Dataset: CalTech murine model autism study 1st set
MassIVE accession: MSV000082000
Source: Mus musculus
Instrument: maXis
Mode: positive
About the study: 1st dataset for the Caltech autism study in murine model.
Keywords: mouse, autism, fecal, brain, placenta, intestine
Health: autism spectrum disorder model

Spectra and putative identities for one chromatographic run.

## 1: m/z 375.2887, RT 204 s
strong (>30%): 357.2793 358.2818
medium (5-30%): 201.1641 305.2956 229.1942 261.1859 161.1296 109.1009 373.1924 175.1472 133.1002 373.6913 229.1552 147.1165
Composition C24H39O3+; not identified further. Estimated probability 1.00.
Fragment ions: m/z 109.1009 C8H13+; m/z 133.1002 C10H13+; m/z 147.1165 C11H15+; m/z 175.1472 C13H19+; m/z 201.1641 C15H21+; m/z 229.1942 C17H25+; m/z 357.2793 C24H37O2+ loss of H2O

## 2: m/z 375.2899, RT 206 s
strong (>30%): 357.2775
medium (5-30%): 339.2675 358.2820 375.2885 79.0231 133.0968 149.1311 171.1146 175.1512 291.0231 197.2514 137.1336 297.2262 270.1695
Composition C24H39O3+; not identified further. Estimated probability 0.98.
Fragment ions: m/z 149.1311 C11H17+; m/z 339.2675 C24H35O+ loss of 2 H2O; m/z 357.2775 C24H37O2+ loss of H2O; m/z 375.2885 precursor

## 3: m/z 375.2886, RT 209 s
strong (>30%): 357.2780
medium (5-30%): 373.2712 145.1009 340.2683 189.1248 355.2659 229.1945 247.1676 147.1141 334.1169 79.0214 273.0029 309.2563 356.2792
Composition C24H39O3+; not identified further. Estimated probability 0.99.
Fragment ions: m/z 145.1009 C11H13+; m/z 229.1945 C17H25+; m/z 247.1676 C16H23O2+; m/z 309.2563 C23H33+ loss of CH6O3; m/z 357.2780 C24H37O2+ loss of H2O

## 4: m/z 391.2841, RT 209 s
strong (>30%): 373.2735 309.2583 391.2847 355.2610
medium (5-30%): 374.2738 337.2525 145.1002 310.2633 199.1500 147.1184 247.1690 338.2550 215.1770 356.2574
C24H38O4, [M+H]+: 12-Ketolithocholic acid or an isomer (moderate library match). CC(CCC(=O)O)C1CCC2C3CCC4CC(O)CCC4(C)C3CC(=O)C12C.
Fragment ions: m/z 145.1002 C11H13+; m/z 215.1770 C16H23+; m/z 247.1690 C16H23O2+; m/z 309.2583 C23H33+ loss of CH6O4; m/z 337.2525 C24H33O+ loss of 3 H2O; m/z 355.2610 C24H35O2+ loss of 2 H2O; m/z 373.2735 C24H37O3+ loss of H2O; m/z 391.2847 precursor

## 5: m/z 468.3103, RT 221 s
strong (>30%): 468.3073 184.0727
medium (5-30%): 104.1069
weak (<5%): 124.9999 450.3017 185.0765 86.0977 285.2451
Composition C22H47NO7P+; not identified further. Likely class: Glycerophospholipids. Estimated probability 0.91.
Fragment ions: m/z 104.1069 C5H14NO+; m/z 124.9999 C2H6O4P+; m/z 184.0727 C5H15NO4P+; m/z 468.3073 precursor

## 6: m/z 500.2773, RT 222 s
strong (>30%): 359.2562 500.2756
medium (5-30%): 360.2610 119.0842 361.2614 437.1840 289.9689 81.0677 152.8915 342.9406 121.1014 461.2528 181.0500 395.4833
Fragments are those of a lysophosphatidylethanolamine. Mass fits LPE 20:5, C25H42NO7P, as [M+H]+. Double-bond position and branching are not determined.
Fragment ions: m/z 119.0842 C9H11+; m/z 121.1014 C9H13+; m/z 181.0500 C9H9O4+; m/z 359.2562 C23H35O3+; m/z 500.2756 precursor

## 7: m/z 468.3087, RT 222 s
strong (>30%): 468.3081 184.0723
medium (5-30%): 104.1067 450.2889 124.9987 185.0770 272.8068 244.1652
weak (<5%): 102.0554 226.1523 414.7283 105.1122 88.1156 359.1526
Lipid: LPC 14:0 (C22H46NO7P, [M+H]+). The spectrum gives chain length, not branching or attachment site.
Fragment ions: m/z 102.0554 C4H8NO2+; m/z 104.1067 C5H14NO+; m/z 124.9987 C2H6O4P+; m/z 184.0723 C5H15NO4P+; m/z 468.3081 precursor

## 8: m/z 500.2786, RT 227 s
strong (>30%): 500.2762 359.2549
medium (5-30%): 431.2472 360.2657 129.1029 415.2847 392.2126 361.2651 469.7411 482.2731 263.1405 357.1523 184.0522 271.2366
Level 3: LPE 20:5 | C25H42NO7P | [M+H]+. The chain is known only by its carbons and double bonds.
Fragment ions: m/z 359.2549 C23H35O3+; m/z 360.2657 C19H39NO3P+; m/z 500.2762 precursor

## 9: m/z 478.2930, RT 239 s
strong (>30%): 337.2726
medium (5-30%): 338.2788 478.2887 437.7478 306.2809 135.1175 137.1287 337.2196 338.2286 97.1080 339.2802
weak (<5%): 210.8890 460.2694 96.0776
lysophosphatidylethanolamine; LPE 18:2; C23H44NO7P; [M+H]+. The chain is known only by its carbons and double bonds.
Fragment ions: m/z 337.2726 C21H37O3+; m/z 478.2887 precursor

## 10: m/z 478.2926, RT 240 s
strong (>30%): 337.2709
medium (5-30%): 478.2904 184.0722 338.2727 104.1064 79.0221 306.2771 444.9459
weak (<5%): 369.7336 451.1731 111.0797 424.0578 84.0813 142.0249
Composition C23H45NO7P+; not identified further. Estimated probability 0.98.
Fragment ions: m/z 84.0813 C5H10N+; m/z 104.1064 C5H14NO+; m/z 111.0797 C7H11O+; m/z 142.0249 C2H9NO4P+; m/z 184.0722 C5H15NO4P+; m/z 306.2771 C20H36NO+; m/z 337.2709 C21H37O3+; m/z 478.2904 precursor

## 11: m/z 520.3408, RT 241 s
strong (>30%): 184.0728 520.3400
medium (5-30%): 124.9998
[M+H]+ of LPC 18:2, C26H50NO7P (rule-based lipid annotation).
Fragment ions: m/z 124.9998 C2H6O4P+; m/z 184.0728 C5H15NO4P+; m/z 520.3400 precursor

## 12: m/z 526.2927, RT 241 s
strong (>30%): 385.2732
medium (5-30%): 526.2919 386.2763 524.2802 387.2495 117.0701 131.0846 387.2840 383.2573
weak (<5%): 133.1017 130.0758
Lipid: LPE 22:6 (C27H44NO7P, [M+H]+). The chain is known only by its carbons and double bonds.
Fragment ions: m/z 117.0701 C9H9+; m/z 131.0846 C10H11+; m/z 133.1017 C10H13+; m/z 383.2573 C25H35O3+; m/z 385.2732 C25H37O3+; m/z 526.2919 precursor

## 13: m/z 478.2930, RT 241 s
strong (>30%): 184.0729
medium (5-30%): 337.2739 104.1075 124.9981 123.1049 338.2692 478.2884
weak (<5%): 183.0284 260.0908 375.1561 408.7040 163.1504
Composition C23H45NO7P+; not identified further. Estimated probability 0.97.
Fragment ions: m/z 104.1075 C5H14NO+; m/z 184.0729 C5H15NO4P+; m/z 337.2739 C21H37O3+; m/z 338.2692 C20H36NO3+; m/z 478.2884 precursor

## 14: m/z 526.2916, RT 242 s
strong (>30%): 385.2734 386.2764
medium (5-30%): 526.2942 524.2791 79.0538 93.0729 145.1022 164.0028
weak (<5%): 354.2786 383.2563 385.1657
lysophosphatidylethanolamine; LPE 22:6; C27H44NO7P; [M+H]+. Double-bond position and branching are not determined.
Fragment ions: m/z 79.0538 C6H7+; m/z 354.2786 C24H36NO+; m/z 385.2734 C25H37O3+; m/z 526.2942 precursor

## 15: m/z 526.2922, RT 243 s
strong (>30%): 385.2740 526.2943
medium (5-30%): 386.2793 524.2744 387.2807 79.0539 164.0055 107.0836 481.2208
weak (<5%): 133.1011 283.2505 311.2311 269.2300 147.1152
Fragments are those of a lysophosphatidylethanolamine. Mass fits LPE 22:6, C27H44NO7P, as [M+H]+. Double-bond position and branching are not determined.
Fragment ions: m/z 79.0539 C6H7+; m/z 133.1011 C10H13+; m/z 147.1152 C11H15+; m/z 311.2311 C15H36O4P+; m/z 385.2740 C25H37O3+; m/z 526.2943 precursor

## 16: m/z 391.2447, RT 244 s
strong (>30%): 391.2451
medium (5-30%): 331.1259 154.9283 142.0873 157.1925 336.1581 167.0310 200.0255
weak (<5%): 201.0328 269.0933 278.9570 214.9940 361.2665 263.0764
Unknown.

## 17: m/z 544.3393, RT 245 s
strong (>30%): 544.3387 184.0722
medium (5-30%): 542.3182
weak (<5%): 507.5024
lysophosphatidylcholine; LPC 20:4; C28H50NO7P; [M+H]+. Double-bond position and branching are not determined.
Fragment ions: m/z 184.0722 C5H15NO4P+; m/z 544.3387 precursor

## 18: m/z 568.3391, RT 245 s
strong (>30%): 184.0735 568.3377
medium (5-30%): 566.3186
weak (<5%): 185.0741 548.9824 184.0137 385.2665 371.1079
[M+H]+ of LPC 22:6, C30H50NO7P (rule-based lipid annotation).
Fragment ions: m/z 184.0735 C5H15NO4P+; m/z 568.3377 precursor

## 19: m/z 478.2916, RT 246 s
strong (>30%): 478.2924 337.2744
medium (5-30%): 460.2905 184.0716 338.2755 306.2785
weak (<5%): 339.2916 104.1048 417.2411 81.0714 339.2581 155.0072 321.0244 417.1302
Composition C23H45NO7P+; not identified further. Likely class: Glycerophospholipids. Estimated probability 0.99.
Fragment ions: m/z 184.0716 C5H15NO4P+; m/z 306.2785 C20H36NO+; m/z 337.2744 C21H37O3+; m/z 417.2411 C21H38O6P+ loss of C2H7NO; m/z 478.2924 precursor

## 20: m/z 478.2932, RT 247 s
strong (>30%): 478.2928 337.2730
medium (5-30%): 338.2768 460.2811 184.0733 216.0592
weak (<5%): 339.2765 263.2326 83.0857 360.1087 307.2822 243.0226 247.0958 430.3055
Composition C23H45NO7P+; not identified further. Estimated probability 0.96.
Fragment ions: m/z 83.0857 C6H11+; m/z 184.0733 C5H15NO4P+; m/z 247.0958 C14H15O4+; m/z 337.2730 C21H37O3+; m/z 460.2811 C23H43NO6P+ loss of H2O; m/z 478.2928 precursor

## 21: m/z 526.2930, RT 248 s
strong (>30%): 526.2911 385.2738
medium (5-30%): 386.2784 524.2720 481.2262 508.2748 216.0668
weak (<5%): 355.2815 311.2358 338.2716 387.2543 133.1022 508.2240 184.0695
lysophosphatidylethanolamine; LPE 22:6; C27H44NO7P; [M+H]+.
Fragment ions: m/z 311.2358 C22H31O+; m/z 355.2815 C21H39O4+; m/z 385.2738 C25H37O3+; m/z 526.2911 precursor

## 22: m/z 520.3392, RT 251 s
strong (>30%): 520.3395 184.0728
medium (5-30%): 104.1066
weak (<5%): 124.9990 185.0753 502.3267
[M+H]+ of LPC 18:2, C26H50NO7P (rule-based lipid annotation). Double-bond position and branching are not determined.
Fragment ions: m/z 104.1066 C5H14NO+; m/z 124.9990 C2H6O4P+; m/z 184.0728 C5H15NO4P+; m/z 502.3267 C26H49NO6P+ loss of H2O; m/z 520.3395 precursor

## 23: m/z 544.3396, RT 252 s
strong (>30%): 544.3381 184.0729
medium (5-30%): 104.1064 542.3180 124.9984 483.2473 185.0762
lysophosphatidylcholine; LPC 20:4; C28H50NO7P; [M+H]+.
Fragment ions: m/z 104.1064 C5H14NO+; m/z 124.9984 C2H6O4P+; m/z 184.0729 C5H15NO4P+; m/z 544.3381 precursor

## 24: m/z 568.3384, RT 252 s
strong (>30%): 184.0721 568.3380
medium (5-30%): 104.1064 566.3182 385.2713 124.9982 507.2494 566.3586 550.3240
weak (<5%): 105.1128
Fragments are those of a lysophosphatidylcholine. Mass fits LPC 22:6, C30H50NO7P, as [M+H]+. The chain is known only by its carbons and double bonds.
Fragment ions: m/z 104.1064 C5H14NO+; m/z 124.9982 C2H6O4P+; m/z 184.0721 C5H15NO4P+; m/z 550.3240 C30H49NO6P+ loss of H2O; m/z 568.3380 precursor

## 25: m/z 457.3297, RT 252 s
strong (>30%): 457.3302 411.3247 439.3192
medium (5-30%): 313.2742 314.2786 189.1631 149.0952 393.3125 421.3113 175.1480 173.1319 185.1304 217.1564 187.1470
Composition C29H45O4+; not identified further. Estimated probability 0.96.
Fragment ions: m/z 149.0952 C10H13O+; m/z 173.1319 C13H17+; m/z 175.1480 C13H19+; m/z 185.1304 C14H17+; m/z 187.1470 C14H19+; m/z 189.1631 C14H21+; m/z 217.1564 C15H21O+; m/z 313.2742 C19H37O3+; m/z 393.3125 C28H41O+ loss of CH2O2 + H2O; m/z 411.3247 C28H43O2+ loss of CH2O2; m/z 421.3113 C29H41O2+ loss of 2 H2O; m/z 439.3192 C29H43O3+ loss of H2O; m/z 457.3302 precursor

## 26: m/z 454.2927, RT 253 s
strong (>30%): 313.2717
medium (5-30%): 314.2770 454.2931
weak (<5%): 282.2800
Lipid: LPE 16:0 (C21H44NO7P, [M+H]+). The spectrum gives chain length, not branching or attachment site.
Fragment ions: m/z 313.2717 C19H37O3+; m/z 454.2931 precursor

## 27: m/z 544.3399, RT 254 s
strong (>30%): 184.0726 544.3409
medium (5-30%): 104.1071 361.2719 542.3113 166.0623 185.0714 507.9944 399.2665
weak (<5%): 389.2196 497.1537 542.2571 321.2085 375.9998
LPC 20:4, C28H50NO7P, [M+H]+; lysophosphatidylcholine by its class-specific fragments.
Fragment ions: m/z 104.1071 C5H14NO+; m/z 166.0623 C5H13NO3P+; m/z 184.0726 C5H15NO4P+; m/z 361.2719 C23H37O3+; m/z 544.3409 precursor

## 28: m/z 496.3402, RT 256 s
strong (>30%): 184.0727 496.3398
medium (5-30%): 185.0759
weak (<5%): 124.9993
Composition C24H51NO7P+; not identified further. Likely class: Glycerophospholipids. Estimated probability 0.99.
Fragment ions: m/z 124.9993 C2H6O4P+; m/z 184.0727 C5H15NO4P+; m/z 496.3398 precursor

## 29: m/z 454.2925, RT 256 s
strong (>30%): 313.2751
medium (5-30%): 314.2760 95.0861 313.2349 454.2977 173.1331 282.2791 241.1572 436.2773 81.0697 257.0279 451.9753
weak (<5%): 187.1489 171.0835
Lipid: LPE 16:0 (C21H44NO7P, [M+H]+). Branching and the place of the chain on the backbone are not determined.
Fragment ions: m/z 81.0697 C6H9+; m/z 95.0861 C7H11+; m/z 241.1572 C17H21O+; m/z 282.2791 C18H36NO+; m/z 313.2349 C18H33O4+

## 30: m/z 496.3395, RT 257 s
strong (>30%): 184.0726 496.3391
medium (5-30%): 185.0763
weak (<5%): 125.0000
Composition C24H51NO7P+; not identified further. Estimated probability 0.99.
Fragment ions: m/z 125.0000 C2H6O4P+; m/z 184.0726 C5H15NO4P+; m/z 496.3391 precursor
